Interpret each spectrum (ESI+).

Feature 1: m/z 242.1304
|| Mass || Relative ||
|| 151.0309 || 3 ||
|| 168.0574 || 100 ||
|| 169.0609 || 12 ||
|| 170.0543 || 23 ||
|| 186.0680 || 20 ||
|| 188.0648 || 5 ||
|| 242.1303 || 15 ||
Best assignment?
Best structure, with high confidence: threo-Dihydrobupropion, CC(NC(C)(C)C)C(O)c1cccc(Cl)c1 (C13H20ClNO, [M+H]+). Estimated probability 0.96. tR 177 s.
Candidates for C13H20ClNO [M+H]+, with the chance of each: 96% threo-Dihydrobupropion, CC(NC(C)(C)C)C(O)c1cccc(Cl)c1; 4% other
Peak assignments: m/z 242.1303 precursor; m/z 186.0680 C9H13ClNO+ loss of C4H8; m/z 168.0574 C9H11ClN+ loss of C4H10O

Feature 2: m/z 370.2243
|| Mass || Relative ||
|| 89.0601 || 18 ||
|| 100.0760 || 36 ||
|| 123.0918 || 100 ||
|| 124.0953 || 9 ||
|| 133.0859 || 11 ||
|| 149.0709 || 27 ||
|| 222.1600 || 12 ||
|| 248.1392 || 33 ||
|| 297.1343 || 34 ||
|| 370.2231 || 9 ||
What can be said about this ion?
Ion C20H28N5O2+, likely [M+H]+ of C20H27N5O2; structure open. Estimated probability 0.90. tR 193 s.
Peak assignments: m/z 370.2231 precursor; m/z 297.1343 C16H17N4O2+ loss of C4H11N; m/z 248.1392 C13H18N3O2+ loss of C7H10N2; m/z 222.1600 C12H20N3O+ loss of C8H8N2O; m/z 149.0709 C8H9N2O+; m/z 123.0918 C7H11N2+; m/z 100.0760 C5H10NO+

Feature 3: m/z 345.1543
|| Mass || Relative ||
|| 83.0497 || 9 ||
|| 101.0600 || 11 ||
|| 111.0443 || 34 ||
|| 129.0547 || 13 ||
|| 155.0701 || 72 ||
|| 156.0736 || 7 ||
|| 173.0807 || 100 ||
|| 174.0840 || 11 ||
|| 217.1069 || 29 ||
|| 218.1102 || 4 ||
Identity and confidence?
The ion is C16H25O8+. Estimated probability 0.92. tR 186 s.
Peak assignments: m/z 217.1069 C10H17O5+ loss of C6H8O3; m/z 129.0547 C6H9O3+; m/z 111.0443 C6H7O2+; m/z 101.0600 C5H9O2+; m/z 83.0497 C5H7O+

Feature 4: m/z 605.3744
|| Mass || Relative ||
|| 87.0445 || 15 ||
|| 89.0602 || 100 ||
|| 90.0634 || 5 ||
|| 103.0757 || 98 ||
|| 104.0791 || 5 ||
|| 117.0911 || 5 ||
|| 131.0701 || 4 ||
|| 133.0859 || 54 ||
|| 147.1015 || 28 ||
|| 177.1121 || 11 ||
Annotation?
The ion is C27H57O14+. Estimated probability 0.98. tR 176 s.
Peak assignments: m/z 177.1121 C8H17O4+; m/z 147.1015 C7H15O3+; m/z 131.0701 C6H11O3+; m/z 117.0911 C6H13O2+; m/z 103.0757 C5H11O2+; m/z 89.0602 C4H9O2+; m/z 87.0445 C4H7O2+

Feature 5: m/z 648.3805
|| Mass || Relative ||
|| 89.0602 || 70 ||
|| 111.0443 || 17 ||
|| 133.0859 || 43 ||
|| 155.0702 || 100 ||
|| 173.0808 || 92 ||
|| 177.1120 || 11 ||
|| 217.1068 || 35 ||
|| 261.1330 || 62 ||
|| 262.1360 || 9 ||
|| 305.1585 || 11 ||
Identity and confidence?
Ion C28H58NO15+, likely [M+NH4]+ of C28H54O15; structure open. Estimated probability 0.98. tR 188 s.
Candidates for C28H54O15 [M+NH4]+, with the chance of each: 43% O=C(O)CCCCC(=O)OCCOCCOCCOCCOCCOCCOCCOCCOCCOCCOCCO; 57% other
Peak assignments: m/z 305.1585 C14H25O7+; m/z 261.1330 C12H21O6+; m/z 217.1068 C10H17O5+; m/z 177.1120 C8H17O4+; m/z 111.0443 C6H7O2+; m/z 89.0602 C4H9O2+

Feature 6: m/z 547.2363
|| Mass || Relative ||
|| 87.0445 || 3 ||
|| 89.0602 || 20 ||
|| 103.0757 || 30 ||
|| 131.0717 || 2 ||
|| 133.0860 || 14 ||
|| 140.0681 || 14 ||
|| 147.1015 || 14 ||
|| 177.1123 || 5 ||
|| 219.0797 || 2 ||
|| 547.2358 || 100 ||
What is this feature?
Ion C23H40NaO13+, likely [M+Na]+ of C23H40O13; structure open. Class: Glycerolipids. This ion alone may not settle the call. Estimated probability 0.90. tR 192 s.
Peak assignments: m/z 547.2358 precursor; m/z 177.1123 C8H17O4+; m/z 147.1015 C7H15O3+; m/z 131.0717 C6H11O3+; m/z 103.0757 C5H11O2+; m/z 89.0602 C4H9O2+; m/z 87.0445 C4H7O2+

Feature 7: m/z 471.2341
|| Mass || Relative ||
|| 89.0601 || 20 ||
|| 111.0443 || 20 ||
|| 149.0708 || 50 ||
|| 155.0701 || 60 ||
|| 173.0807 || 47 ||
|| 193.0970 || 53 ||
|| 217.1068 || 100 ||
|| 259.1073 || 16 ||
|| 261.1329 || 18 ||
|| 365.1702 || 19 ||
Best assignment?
Ion C22H35N2O9+, likely [M+H]+ of C22H34N2O9; structure open. Estimated probability 0.96. tR 180 s.
Peak assignments: m/z 365.1702 C18H25N2O6+ loss of C4H10O3; m/z 261.1329 C12H21O6+; m/z 259.1073 C14H15N2O3+; m/z 217.1068 C10H17O5+; m/z 193.0970 C10H13N2O2+; m/z 149.0708 C8H9N2O+; m/z 111.0443 C6H7O2+; m/z 89.0601 C4H9O2+

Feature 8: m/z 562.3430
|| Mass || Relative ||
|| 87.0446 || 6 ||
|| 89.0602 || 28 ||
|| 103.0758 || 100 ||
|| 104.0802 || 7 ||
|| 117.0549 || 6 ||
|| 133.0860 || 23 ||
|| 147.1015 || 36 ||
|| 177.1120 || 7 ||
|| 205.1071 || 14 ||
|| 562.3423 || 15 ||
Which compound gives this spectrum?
Ion C24H52NO13+, likely [M+NH4]+ of C24H48O13; structure open. Estimated probability 0.92. tR 185 s.
Candidates for C24H48O13 [M+NH4]+, with the chance of each: 16% COCCOCCOCCOCCOCCOCCOCCOCCOCCOCCOCCC(=O)O; 15% COCCOCCOCCOCCOCCOCCOCCOCCOCCOCCOCC(=O)OC; 13% COCCOCCOCCOCCOCCOCCOCCOCCOCCOCCOCCOC=O (in silico); 56% other
Peak assignments: m/z 562.3423 precursor; m/z 205.1071 C9H17O5+; m/z 177.1120 C8H17O4+; m/z 147.1015 C7H15O3+; m/z 117.0549 C5H9O3+; m/z 103.0758 C5H11O2+; m/z 89.0602 C4H9O2+; m/z 87.0446 C4H7O2+

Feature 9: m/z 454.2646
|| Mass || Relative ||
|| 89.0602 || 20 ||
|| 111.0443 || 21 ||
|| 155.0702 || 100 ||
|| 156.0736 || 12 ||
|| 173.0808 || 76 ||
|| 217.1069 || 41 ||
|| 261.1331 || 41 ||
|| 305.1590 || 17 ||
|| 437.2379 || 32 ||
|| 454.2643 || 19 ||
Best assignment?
Ion C20H40NO10+, likely [M+NH4]+ of C20H36O10; structure open. Estimated probability 0.99. tR 198 s.
Candidates for C20H36O10 [M+NH4]+, with the chance of each: 15% O=C1CCCCC(=O)OCCOCCOCCOCCOCCOCCOCCO1 (in silico); 85% other
Peak assignments: m/z 454.2643 precursor; m/z 437.2379 C20H37O10+ loss of NH3; m/z 305.1590 C14H25O7+ loss of C6H15NO3; m/z 261.1331 C12H21O6+ loss of C8H19NO4; m/z 217.1069 C10H17O5+; m/z 111.0443 C6H7O2+; m/z 89.0602 C4H9O2+

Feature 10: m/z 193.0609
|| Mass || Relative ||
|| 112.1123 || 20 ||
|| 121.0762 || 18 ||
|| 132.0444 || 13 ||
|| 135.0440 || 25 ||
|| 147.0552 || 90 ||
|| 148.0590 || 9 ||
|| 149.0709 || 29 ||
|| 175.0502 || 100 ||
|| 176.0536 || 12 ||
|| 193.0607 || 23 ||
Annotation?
Ion C9H9N2O3+, likely [M+H]+ of C9H8N2O3; structure open. Estimated probability 0.97. tR 170 s.
Peak assignments: m/z 193.0607 precursor; m/z 175.0502 C9H7N2O2+ loss of H2O; m/z 149.0709 C8H9N2O+ loss of CO2; m/z 147.0552 C8H7N2O+ loss of CH2O2; m/z 135.0440 C8H7O2+ loss of CH2N2O; m/z 132.0444 C8H6NO+ loss of CH3NO2; m/z 121.0762 C7H9N2+ loss of C2O3

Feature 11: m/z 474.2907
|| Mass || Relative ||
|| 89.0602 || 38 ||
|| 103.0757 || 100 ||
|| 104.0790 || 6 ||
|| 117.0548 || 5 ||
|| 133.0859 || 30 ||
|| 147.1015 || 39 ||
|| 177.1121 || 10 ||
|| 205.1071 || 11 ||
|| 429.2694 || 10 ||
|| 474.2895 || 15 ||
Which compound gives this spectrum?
Ion C20H44NO11+, likely [M+NH4]+ of C20H40O11; structure open. Estimated probability 0.95. tR 176 s.
Candidates for C20H40O11 [M+NH4]+, with the chance of each: 38% COCCOCCOCCOCCOCCOCCOCCOCCOCCOC=O; 30% COCCOCCOCCOCCOCCOCCOCCOCCOCCC(=O)O; 32% other
Peak assignments: m/z 474.2895 precursor; m/z 429.2694 C19H41O10+ loss of CH3NO; m/z 205.1071 C9H17O5+; m/z 177.1121 C8H17O4+; m/z 147.1015 C7H15O3+; m/z 117.0548 C5H9O3+; m/z 103.0757 C5H11O2+; m/z 89.0602 C4H9O2+

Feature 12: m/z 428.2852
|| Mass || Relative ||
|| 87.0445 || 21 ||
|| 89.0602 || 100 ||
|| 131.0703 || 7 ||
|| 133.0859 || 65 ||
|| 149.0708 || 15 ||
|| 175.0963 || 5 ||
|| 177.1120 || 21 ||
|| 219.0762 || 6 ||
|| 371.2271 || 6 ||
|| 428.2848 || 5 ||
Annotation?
Ion C19H42NO9+, likely [M+NH4]+ of C19H38O9; structure open. Estimated probability 0.93. tR 190 s.
Peak assignments: m/z 428.2848 precursor; m/z 371.2271 C16H35O9+ loss of C3H7N; m/z 177.1120 C8H17O4+; m/z 175.0963 C8H15O4+; m/z 131.0703 C6H11O3+; m/z 89.0602 C4H9O2+; m/z 87.0445 C4H7O2+

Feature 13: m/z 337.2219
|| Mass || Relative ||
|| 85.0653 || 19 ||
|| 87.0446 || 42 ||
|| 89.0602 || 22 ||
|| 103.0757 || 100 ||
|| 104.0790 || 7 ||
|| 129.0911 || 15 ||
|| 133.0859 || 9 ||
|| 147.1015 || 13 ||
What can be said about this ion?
Ion C16H33O7+, likely [M+H]+ of C16H32O7; structure open. Estimated probability 0.96. tR 187 s.
Candidates for C16H32O7 [M+H]+, with the chance of each: 45% C=CCOCCOCCOCCOCCOCCOCCOC; 55% other
Peak assignments: m/z 147.1015 C7H15O3+ loss of C9H18O4; m/z 129.0911 C7H13O2+; m/z 103.0757 C5H11O2+; m/z 89.0602 C4H9O2+; m/z 87.0446 C4H7O2+; m/z 85.0653 C5H9O+

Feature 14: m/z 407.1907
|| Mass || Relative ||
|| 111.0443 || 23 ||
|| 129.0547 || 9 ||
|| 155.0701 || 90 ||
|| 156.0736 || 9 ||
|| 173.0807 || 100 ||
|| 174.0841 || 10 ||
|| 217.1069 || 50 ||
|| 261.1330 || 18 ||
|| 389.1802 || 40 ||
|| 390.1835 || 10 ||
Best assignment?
Ion C18H31O10+, likely [M+H]+ of C18H30O10; structure open. Class: Carboxylic acids and derivatives. Estimated probability 0.99. tR 193 s.
Peak assignments: m/z 389.1802 C18H29O9+ loss of H2O; m/z 261.1330 C12H21O6+ loss of C6H10O4; m/z 217.1069 C10H17O5+ loss of C8H14O5; m/z 129.0547 C6H9O3+; m/z 111.0443 C6H7O2+

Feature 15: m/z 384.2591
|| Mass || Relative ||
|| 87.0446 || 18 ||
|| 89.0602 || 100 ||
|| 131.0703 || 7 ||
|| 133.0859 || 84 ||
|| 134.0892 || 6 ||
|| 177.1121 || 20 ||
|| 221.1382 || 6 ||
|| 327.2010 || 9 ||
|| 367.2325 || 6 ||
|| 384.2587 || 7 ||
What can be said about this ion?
Ion C17H38NO8+, likely [M+NH4]+ of C17H34O8; structure open. Estimated probability 0.92. tR 183 s.
Candidates for C17H34O8 [M+NH4]+, with the chance of each: 20% C=C(C)OCCOCCOCCOCCOCCOCCOCCO; 15% CC1(C)OCCOCCOCCOCCOCCOCCOCCO1 (in silico); 65% other
Peak assignments: m/z 384.2587 precursor; m/z 367.2325 C17H35O8+ loss of NH3; m/z 327.2010 C14H31O8+ loss of C3H7N; m/z 221.1382 C10H21O5+ loss of C7H17NO3; m/z 177.1121 C8H17O4+; m/z 131.0703 C6H11O3+; m/z 89.0602 C4H9O2+; m/z 87.0446 C4H7O2+

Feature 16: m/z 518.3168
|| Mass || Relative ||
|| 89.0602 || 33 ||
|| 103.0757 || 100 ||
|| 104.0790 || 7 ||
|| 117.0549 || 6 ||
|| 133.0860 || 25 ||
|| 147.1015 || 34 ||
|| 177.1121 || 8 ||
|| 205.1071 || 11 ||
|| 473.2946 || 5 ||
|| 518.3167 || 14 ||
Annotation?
Ion C22H48NO12+, likely [M+NH4]+ of C22H44O12; structure open. Estimated probability 0.95. tR 182 s.
Candidates for C22H44O12 [M+NH4]+, with the chance of each: 22% COCCOCCOCCOCCOCCOCCOCCOCCOCCOCCC(=O)O; 12% COCCOCCOCCOCCOCCOCCOCCOCCOCCOCCOC=O (in silico); 5% COCCOCCOCCOCCOCCOCCOCCOCCOCCOCC(=O)OC; 61% other
Peak assignments: m/z 518.3167 precursor; m/z 473.2946 C21H45O11+ loss of CH3NO; m/z 205.1071 C9H17O5+; m/z 177.1121 C8H17O4+; m/z 147.1015 C7H15O3+; m/z 117.0549 C5H9O3+; m/z 103.0757 C5H11O2+; m/z 89.0602 C4H9O2+

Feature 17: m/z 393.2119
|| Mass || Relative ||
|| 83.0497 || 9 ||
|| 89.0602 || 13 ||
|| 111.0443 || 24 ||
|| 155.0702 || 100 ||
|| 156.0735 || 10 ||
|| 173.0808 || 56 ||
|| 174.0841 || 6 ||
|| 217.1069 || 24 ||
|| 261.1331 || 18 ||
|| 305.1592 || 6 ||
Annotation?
Ion C18H33O9+, likely [M+H]+ of C18H32O9; structure open. Estimated probability 0.90. tR 192 s.
Peak assignments: m/z 305.1592 C14H25O7+ loss of C4H8O2; m/z 261.1331 C12H21O6+ loss of C6H12O3; m/z 217.1069 C10H17O5+ loss of C8H16O4; m/z 111.0443 C6H7O2+; m/z 89.0602 C4H9O2+; m/z 83.0497 C5H7O+

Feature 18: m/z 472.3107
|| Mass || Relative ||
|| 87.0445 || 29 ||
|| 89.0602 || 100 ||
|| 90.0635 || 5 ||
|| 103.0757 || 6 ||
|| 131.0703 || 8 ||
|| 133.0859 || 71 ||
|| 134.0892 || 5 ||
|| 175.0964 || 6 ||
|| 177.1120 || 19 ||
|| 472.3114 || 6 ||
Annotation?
Ion C21H46NO10+, likely [M+NH4]+ of C21H42O10; structure open. Estimated probability 0.92. tR 195 s.
Candidates for C21H42O10 [M+NH4]+, with the chance of each: 8% C=C(C)OCCOCCOCCOCCOCCOCCOCCOCCOCCO (in silico); 4% CC1(C)OCCOCCOCCOCCOCCOCCOCCOCCOCCO1 (in silico); 88% other
Peak assignments: m/z 472.3114 precursor; m/z 177.1120 C8H17O4+; m/z 175.0964 C8H15O4+; m/z 131.0703 C6H11O3+; m/z 103.0757 C5H11O2+; m/z 89.0602 C4H9O2+; m/z 87.0445 C4H7O2+

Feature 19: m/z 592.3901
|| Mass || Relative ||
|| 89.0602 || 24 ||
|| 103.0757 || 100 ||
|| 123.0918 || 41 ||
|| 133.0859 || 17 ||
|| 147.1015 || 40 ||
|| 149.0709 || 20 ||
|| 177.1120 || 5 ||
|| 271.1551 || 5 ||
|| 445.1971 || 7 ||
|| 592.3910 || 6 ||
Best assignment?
The ion is C26H58NO13+. This ion alone may not settle the call. Estimated probability 0.93. tR 193 s.
Peak assignments: m/z 592.3910 precursor; m/z 271.1551 C14H23O5+; m/z 177.1120 C8H17O4+; m/z 147.1015 C7H15O3+; m/z 103.0757 C5H11O2+; m/z 89.0602 C4H9O2+

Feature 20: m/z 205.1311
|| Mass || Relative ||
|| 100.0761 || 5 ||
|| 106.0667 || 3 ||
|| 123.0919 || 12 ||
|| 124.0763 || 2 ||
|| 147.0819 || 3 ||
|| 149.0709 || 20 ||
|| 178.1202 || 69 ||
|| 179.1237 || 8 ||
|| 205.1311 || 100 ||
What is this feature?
The ion is C10H18N2NaO+. Estimated probability 0.95. tR 182 s.
Peak assignments: m/z 205.1311 precursor; m/z 178.1202 C9H17NNaO+ loss of HCN; m/z 123.0919 C7H11N2+ loss of C3H7NaO; m/z 100.0761 C5H10NO+ loss of C5H8NNa

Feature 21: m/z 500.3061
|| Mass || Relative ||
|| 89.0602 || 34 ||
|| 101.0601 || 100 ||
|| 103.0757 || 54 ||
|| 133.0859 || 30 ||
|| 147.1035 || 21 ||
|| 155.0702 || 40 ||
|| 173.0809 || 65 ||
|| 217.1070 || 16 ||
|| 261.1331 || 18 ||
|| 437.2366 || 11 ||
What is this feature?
The ion is C22H46NO11+. Estimated probability 0.96. tR 171 s.
Peak assignments: m/z 437.2366 C20H37O10+ loss of C2H9NO; m/z 261.1331 C12H21O6+; m/z 217.1070 C10H17O5+; m/z 103.0757 C5H11O2+; m/z 101.0601 C5H9O2+; m/z 89.0602 C4H9O2+

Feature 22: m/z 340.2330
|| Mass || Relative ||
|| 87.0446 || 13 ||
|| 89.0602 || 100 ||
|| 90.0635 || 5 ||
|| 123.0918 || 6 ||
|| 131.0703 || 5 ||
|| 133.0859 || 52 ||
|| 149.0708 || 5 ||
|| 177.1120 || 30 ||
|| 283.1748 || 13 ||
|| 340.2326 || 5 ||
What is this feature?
Ion C15H34NO7+, likely [M+NH4]+ of C15H30O7; structure open. Class: Organooxygen compounds. Estimated probability 0.96. tR 174 s.
Candidates for C15H30O7 [M+NH4]+, with the chance of each: 17% C=C(C)OCCOCCOCCOCCOCCOCCO; 9% CC=COCCOCCOCCOCCOCCOCCO; 5% CC1(C)OCCOCCOCCOCCOCCOCCO1 (in silico); 69% other
Peak assignments: m/z 340.2326 precursor; m/z 283.1748 C12H27O7+ loss of C3H7N; m/z 177.1120 C8H17O4+ loss of C7H17NO3; m/z 131.0703 C6H11O3+; m/z 89.0602 C4H9O2+; m/z 87.0446 C4H7O2+

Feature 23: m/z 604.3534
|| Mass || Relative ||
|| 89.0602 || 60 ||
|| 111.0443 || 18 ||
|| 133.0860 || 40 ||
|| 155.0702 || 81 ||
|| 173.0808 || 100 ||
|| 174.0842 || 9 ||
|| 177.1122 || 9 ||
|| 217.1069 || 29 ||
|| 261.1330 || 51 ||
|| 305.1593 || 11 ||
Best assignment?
Ion C26H54NO14+, likely [M+NH4]+ of C26H50O14; structure open. Estimated probability 0.99. tR 184 s.
Candidates for C26H50O14 [M+NH4]+, with the chance of each: 43% O=C(O)CCCCC(=O)OCCOCCOCCOCCOCCOCCOCCOCCOCCOCCO; 57% other
Peak assignments: m/z 305.1593 C14H25O7+; m/z 261.1330 C12H21O6+; m/z 217.1069 C10H17O5+; m/z 177.1122 C8H17O4+; m/z 111.0443 C6H7O2+; m/z 89.0602 C4H9O2+

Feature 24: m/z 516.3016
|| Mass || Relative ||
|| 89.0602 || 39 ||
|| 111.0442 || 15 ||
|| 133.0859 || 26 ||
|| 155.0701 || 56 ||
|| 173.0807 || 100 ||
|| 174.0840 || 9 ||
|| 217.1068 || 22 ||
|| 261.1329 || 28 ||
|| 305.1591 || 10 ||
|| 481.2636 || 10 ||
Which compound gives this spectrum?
Ion C22H46NO12+, likely [M+NH4]+ of C22H42O12; structure open. Estimated probability 0.97. tR 174 s.
Candidates for C22H42O12 [M+NH4]+, with the chance of each: 30% O=C(O)CCCCC(=O)OCCOCCOCCOCCOCCOCCOCCOCCO; 70% other
Peak assignments: m/z 481.2636 C22H41O11+ loss of H2O + NH3; m/z 261.1329 C12H21O6+; m/z 217.1068 C10H17O5+; m/z 111.0442 C6H7O2+; m/z 89.0602 C4H9O2+

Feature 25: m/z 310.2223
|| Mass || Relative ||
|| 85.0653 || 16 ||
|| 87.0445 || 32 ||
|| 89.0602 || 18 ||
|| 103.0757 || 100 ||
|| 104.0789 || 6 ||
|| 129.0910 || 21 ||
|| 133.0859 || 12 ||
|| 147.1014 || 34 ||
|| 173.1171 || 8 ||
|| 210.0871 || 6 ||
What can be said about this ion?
Ion C14H32NO6+, likely [M+NH4]+ of C14H28O6; structure open. Class: Organooxygen compounds. Estimated probability 0.99. tR 179 s.
Candidates for C14H28O6 [M+NH4]+, with the chance of each: 44% C=CCOCCOCCOCCOCCOCCOC; 56% other
Peak assignments: m/z 147.1014 C7H15O3+ loss of C7H17NO3; m/z 129.0910 C7H13O2+ loss of C7H19NO4; m/z 103.0757 C5H11O2+; m/z 89.0602 C4H9O2+; m/z 87.0445 C4H7O2+; m/z 85.0653 C5H9O+

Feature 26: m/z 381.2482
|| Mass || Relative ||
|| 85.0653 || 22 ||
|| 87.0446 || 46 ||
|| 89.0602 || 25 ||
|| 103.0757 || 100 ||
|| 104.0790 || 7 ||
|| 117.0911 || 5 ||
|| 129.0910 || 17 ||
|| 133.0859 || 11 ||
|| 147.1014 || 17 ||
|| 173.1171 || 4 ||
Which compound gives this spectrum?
Ion C18H37O8+, likely [M+H]+ of C18H36O8; structure open. Estimated probability 0.97. tR 195 s.
Candidates for C18H36O8 [M+H]+, with the chance of each: 43% C=CCOCCOCCOCCOCCOCCOCCOCCOC; 3% C=C(C)OCCOCCOCCOCCOCCOCCOCCOC (in silico); 54% other
Peak assignments: m/z 147.1014 C7H15O3+; m/z 129.0910 C7H13O2+; m/z 117.0911 C6H13O2+; m/z 103.0757 C5H11O2+; m/z 89.0602 C4H9O2+; m/z 87.0446 C4H7O2+; m/z 85.0653 C5H9O+

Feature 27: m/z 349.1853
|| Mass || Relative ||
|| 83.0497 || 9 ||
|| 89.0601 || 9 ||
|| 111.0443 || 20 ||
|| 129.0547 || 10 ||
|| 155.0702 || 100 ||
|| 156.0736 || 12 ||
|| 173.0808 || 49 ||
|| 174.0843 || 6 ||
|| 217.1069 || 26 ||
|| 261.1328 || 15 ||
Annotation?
Ion C16H29O8+, likely [M+H]+ of C16H28O8; structure open. Estimated probability 0.91. tR 190 s.
Peak assignments: m/z 261.1328 C12H21O6+ loss of C4H8O2; m/z 217.1069 C10H17O5+ loss of C6H12O3; m/z 129.0547 C6H9O3+; m/z 111.0443 C6H7O2+; m/z 89.0601 C4H9O2+; m/z 83.0497 C5H7O+

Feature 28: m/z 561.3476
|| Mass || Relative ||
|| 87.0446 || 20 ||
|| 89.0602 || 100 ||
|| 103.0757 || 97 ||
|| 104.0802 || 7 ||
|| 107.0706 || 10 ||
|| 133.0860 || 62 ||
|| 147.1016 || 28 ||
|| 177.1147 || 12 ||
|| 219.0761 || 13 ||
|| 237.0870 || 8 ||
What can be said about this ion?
Level 3: related to the [M+H]+ ion of HO-PEG13-OH, OCCOCCOCCOCCOCCOCCOCCOCCOCCOCCOCCOCCOCCO, with -CH2O (-30.0106 Da). Formula C25H52O13, [M+H]+. The scaffold is a hypothesis. tR 173 s.
Peak assignments: m/z 147.1016 C7H15O3+; m/z 103.0757 C5H11O2+; m/z 89.0602 C4H9O2+; m/z 87.0446 C4H7O2+

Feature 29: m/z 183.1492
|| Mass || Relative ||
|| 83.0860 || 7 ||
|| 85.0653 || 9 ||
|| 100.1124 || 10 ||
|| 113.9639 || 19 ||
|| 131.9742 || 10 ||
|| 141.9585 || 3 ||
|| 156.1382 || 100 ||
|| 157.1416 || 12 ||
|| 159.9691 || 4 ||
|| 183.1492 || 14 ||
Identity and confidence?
Ion C10H19N2O+, likely [M+H]+ of C10H18N2O; structure open. Estimated probability 0.95. tR 180 s.
Peak assignments: m/z 183.1492 precursor; m/z 156.1382 C9H18NO+ loss of HCN; m/z 100.1124 C6H14N+ loss of C4H5NO; m/z 85.0653 C5H9O+ loss of C5H10N2; m/z 83.0860 C6H11+ loss of C4H8N2O

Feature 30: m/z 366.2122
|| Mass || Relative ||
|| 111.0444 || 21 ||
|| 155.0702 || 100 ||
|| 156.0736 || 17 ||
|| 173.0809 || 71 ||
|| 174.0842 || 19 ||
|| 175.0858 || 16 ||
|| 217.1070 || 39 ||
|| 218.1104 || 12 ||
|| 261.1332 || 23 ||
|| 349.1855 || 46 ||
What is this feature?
Ion C16H32NO8+, likely [M+NH4]+ of C16H28O8; structure open. Estimated probability 0.99. tR 190 s.
Peak assignments: m/z 349.1855 C16H29O8+ loss of NH3; m/z 261.1332 C12H21O6+ loss of C4H11NO2; m/z 217.1070 C10H17O5+ loss of C6H15NO3; m/z 111.0444 C6H7O2+

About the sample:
Sample origin: Homo sapiens
MS platform: Q Exactive
Study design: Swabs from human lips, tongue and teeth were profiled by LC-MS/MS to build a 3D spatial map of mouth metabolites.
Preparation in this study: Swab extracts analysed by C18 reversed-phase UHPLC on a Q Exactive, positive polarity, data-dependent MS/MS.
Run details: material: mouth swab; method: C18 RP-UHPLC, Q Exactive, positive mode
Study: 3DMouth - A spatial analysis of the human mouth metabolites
